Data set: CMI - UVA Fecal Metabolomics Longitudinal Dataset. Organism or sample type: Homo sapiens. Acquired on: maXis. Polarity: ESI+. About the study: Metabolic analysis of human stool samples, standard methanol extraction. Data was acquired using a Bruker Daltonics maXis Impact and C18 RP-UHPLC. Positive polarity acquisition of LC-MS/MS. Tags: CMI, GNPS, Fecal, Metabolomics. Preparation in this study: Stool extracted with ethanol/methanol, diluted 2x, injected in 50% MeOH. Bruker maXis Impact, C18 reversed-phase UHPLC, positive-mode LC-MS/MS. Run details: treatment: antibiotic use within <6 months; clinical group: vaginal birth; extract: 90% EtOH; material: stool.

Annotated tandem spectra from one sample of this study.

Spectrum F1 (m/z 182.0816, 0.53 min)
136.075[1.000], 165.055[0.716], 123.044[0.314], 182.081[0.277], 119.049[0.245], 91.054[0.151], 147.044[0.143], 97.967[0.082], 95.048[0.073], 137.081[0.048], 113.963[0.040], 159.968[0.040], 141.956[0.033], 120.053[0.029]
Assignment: Composition C9H12NO3+; not identified further. Class: Carboxylic acids and derivatives.
Annotated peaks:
  91.054 C7H7+ (loss of C2H5NO3)
  95.048 C6H7O+ (loss of C3H5NO2)
  119.049 C8H7O+ (loss of CH5NO2)
  123.044 C7H7O2+ (loss of C2H5NO)
  136.075 C8H10NO+ (loss of CH2O2)
  147.044 C9H7O2+ (loss of H2O + NH3)
  165.055 C9H9O3+ (loss of NH3)
  182.081 C9H12NO3+ precursor

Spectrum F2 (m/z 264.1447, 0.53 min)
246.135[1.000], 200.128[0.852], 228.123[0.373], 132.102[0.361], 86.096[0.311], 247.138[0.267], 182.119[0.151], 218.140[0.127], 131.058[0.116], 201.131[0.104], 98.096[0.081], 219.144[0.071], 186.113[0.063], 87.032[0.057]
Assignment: Likely formula C11H21NO6 ([M+H]+, ion C11H22NO6+). Class: Carboxylic acids and derivatives.
Annotated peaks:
  86.096 C5H12N+ (loss of C6H10O6)
  98.096 C6H12N+ (loss of C5H10O6)
  132.102 C6H14NO2+ (loss of C5H8O4)
  186.113 C9H16NO3+ (loss of C2H6O3)
  200.128 C10H18NO3+ (loss of CH2O2 + H2O)
  228.123 C11H18NO4+ (loss of 2 H2O)
  246.135 C11H20NO5+ (loss of H2O)
Structure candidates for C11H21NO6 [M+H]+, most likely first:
  CC(C)CC(NCC(=O)C(O)C(O)CO)C(=O)O 0.08
  CC(C)CC(NC1OC(CO)C(O)C1O)C(=O)O (in silico) 0.03
  CC(C)CC(NC(=O)CC(O)C(O)CO)C(=O)O (in silico) 0.03
  something else 0.86

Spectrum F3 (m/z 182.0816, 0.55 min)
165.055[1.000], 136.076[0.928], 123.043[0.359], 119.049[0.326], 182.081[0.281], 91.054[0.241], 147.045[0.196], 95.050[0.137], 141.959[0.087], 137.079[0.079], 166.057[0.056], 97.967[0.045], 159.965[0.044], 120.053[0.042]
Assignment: [M+H]+, C9H11NO3, NC(Cc1ccc(O)cc1)C(=O)O, Tyrosine [level 2].
Annotated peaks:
  91.054 C7H7+ (loss of C2H5NO3)
  95.050 C6H7O+ (loss of C3H5NO2)
  119.049 C8H7O+ (loss of CH5NO2)
  123.043 C7H7O2+ (loss of C2H5NO)
  136.076 C8H10NO+ (loss of CH2O2)
  147.045 C9H7O2+ (loss of H2O + NH3)
  165.055 C9H9O3+ (loss of NH3)
  182.081 C9H12NO3+ precursor

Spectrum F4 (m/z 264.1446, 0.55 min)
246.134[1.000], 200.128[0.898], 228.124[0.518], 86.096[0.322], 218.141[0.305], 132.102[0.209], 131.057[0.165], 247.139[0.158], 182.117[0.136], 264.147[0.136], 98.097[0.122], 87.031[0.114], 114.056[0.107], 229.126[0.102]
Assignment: Likely formula C11H21NO6 ([M+H]+, ion C11H22NO6+). Class: Carboxylic acids and derivatives.
Annotated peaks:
  86.096 C5H12N+ (loss of C6H10O6)
  98.097 C6H12N+ (loss of C5H10O6)
  114.056 C5H8NO2+ (loss of C6H14O4)
  132.102 C6H14NO2+ (loss of C5H8O4)
  182.117 C10H16NO2+ (loss of CH6O4)
  200.128 C10H18NO3+ (loss of CH2O2 + H2O)
  228.124 C11H18NO4+ (loss of 2 H2O)
  246.134 C11H20NO5+ (loss of H2O)
  264.147 C11H22NO6+ precursor
Structure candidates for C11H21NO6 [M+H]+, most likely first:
  CC(C)CC(NCC(=O)C(O)C(O)CO)C(=O)O 0.19
  CC(C)CC(NCC1(O)OCC(O)C1O)C(=O)O (in silico) 0.06
  something else 0.75

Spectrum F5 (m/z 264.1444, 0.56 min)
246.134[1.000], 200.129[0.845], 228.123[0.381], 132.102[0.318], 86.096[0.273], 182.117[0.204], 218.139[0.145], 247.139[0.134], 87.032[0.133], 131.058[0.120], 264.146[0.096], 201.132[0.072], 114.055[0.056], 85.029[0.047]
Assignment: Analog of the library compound (CC(C)CC(NC(C=O)C(O)C(O)C(O)CO)C(=O)O); mass difference -30.0106, -CH2O. Formula C11H21NO6, [M+H]+. Treat the relationship as a lead only.
Annotated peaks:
  85.029 C4H5O2+ (loss of C7H17NO4)
  86.096 C5H12N+ (loss of C6H10O6)
  114.055 C5H8NO2+ (loss of C6H14O4)
  132.102 C6H14NO2+ (loss of C5H8O4)
  182.117 C10H16NO2+ (loss of CH6O4)
  200.129 C10H18NO3+ (loss of CH2O2 + H2O)
  218.139 C10H20NO4+ (loss of CH2O2)
  228.123 C11H18NO4+ (loss of 2 H2O)
  246.134 C11H20NO5+ (loss of H2O)
  264.146 C11H22NO6+ precursor

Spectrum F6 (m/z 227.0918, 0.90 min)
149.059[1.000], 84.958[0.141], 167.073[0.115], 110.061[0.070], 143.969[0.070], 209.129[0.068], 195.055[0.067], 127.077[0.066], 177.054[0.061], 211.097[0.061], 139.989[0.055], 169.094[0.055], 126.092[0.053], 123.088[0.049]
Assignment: Composition C11H15O5+; not identified further.
Annotated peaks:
  149.059 C9H9O2+ (loss of C2H6O3)
  177.054 C10H9O3+ (loss of CH6O2)
Structure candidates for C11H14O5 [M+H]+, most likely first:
  Genipin, COC(=O)C1=COC(O)C2C(CO)=CCC12 0.26
  COC(=O)C1C2CC3C1OC1OC(O)C2C13 0.06
  something else 0.68

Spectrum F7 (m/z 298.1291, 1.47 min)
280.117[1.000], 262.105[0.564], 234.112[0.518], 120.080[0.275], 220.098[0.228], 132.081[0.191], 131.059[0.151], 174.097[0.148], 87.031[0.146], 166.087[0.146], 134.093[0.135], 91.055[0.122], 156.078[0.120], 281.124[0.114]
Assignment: Likely formula C14H19NO6 ([M+H]+, ion C14H20NO6+). Class: Carboxylic acids and derivatives.
Annotated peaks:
  91.055 C7H7+
  120.080 C8H10N+ (loss of C6H10O6)
  132.081 C9H10N+ (loss of C5H10O6)
  166.087 C9H12NO2+ (loss of C5H8O4)
  234.112 C13H16NO3+ (loss of CH2O2 + H2O)
  280.117 C14H18NO5+ (loss of H2O)
Structure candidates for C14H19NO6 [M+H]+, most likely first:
  O=C(O)C(Cc1ccccc1)NCC1(O)OCC(O)C1O 0.24
  O=C(O)C(Cc1ccccc1)NCC(=O)C(O)C(O)CO 0.19
  something else 0.57

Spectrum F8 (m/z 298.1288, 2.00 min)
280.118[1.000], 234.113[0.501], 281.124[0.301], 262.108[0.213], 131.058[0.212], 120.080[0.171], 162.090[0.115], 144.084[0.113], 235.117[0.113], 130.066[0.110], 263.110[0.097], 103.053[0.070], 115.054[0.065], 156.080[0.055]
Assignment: Composition C14H20NO6+; not identified further.
Annotated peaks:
  115.054 C9H7+ (loss of C5H13NO6)
  120.080 C8H10N+ (loss of C6H10O6)
  262.108 C14H16NO4+ (loss of 2 H2O)
  280.118 C14H18NO5+ (loss of H2O)

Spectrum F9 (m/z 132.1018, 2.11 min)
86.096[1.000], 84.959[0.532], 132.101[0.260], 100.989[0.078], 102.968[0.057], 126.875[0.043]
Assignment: Likely formula C6H13NO2 ([M+H]+, ion C6H14NO2+). Class: Carboxylic acids and derivatives.
Annotated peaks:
  86.096 C5H12N+ (loss of CH2O2)
  132.101 C6H14NO2+ precursor
Structure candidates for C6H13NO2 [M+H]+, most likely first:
  Isoleucine, CCC(C)C(N)C(=O)O 0.30
  Leucine, CC(C)CC(N)C(=O)O 0.04
  something else 0.66

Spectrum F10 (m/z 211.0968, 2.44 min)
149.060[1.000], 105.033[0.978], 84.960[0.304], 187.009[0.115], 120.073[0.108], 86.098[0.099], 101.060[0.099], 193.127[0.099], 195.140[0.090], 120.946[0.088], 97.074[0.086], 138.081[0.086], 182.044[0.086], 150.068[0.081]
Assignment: Likely formula C11H14O4 ([M+H]+, ion C11H15O4+). Class: Benzene and substituted derivatives.
Annotated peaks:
  101.060 C5H9O2+ (loss of C6H6O2)
  105.033 C7H5O+ (loss of C4H10O3)
  149.060 C9H9O2+ (loss of C2H6O2)
Structure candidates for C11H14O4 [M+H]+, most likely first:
  2-(2-Hydroxyethoxy)ethyl benzoate, O=C(OCCOCCO)c1ccccc1 0.38
  2-(methoxymethoxy)ethyl benzoate, COCOCCOC(=O)c1ccccc1 0.14
  something else 0.48

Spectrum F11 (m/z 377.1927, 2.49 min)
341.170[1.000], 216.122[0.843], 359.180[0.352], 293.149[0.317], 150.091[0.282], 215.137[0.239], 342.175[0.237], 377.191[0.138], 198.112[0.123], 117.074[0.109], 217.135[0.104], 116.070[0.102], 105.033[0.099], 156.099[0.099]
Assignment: Likely formula C16H28N2O8 ([M+H]+, ion C16H29N2O8+). Class: Carboxylic acids and derivatives.
Annotated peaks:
  105.033 C7H5O+
  116.070 C5H10NO2+
  150.091 C9H12NO+
  198.112 C10H16NO3+ (loss of C6H13NO5)
  216.122 C10H18NO4+ (loss of C6H11NO4)
  293.149 C15H21N2O4+ (loss of CH8O4)
  341.170 C16H25N2O6+ (loss of 2 H2O)
  359.180 C16H27N2O7+ (loss of H2O)
  377.191 C16H29N2O8+ precursor
Structure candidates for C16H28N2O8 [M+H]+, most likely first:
  CC(C)C(NCC(=O)C(O)C(O)C(O)CO)C(=O)N1CCCC1C(=O)O (in silico) 0.11
  something else 0.89

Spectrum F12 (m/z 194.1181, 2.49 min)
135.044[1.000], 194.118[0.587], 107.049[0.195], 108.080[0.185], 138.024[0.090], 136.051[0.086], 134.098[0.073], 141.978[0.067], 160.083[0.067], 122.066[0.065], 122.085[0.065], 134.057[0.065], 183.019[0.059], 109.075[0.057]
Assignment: Likely formula C11H15NO2 ([M+H]+, ion C11H16NO2+).
Annotated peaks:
  107.049 C7H7O+ (loss of C4H9NO)
  108.080 C7H10N+ (loss of C4H6O2)
  135.044 C8H7O2+ (loss of C3H9N)
  194.118 C11H16NO2+ precursor
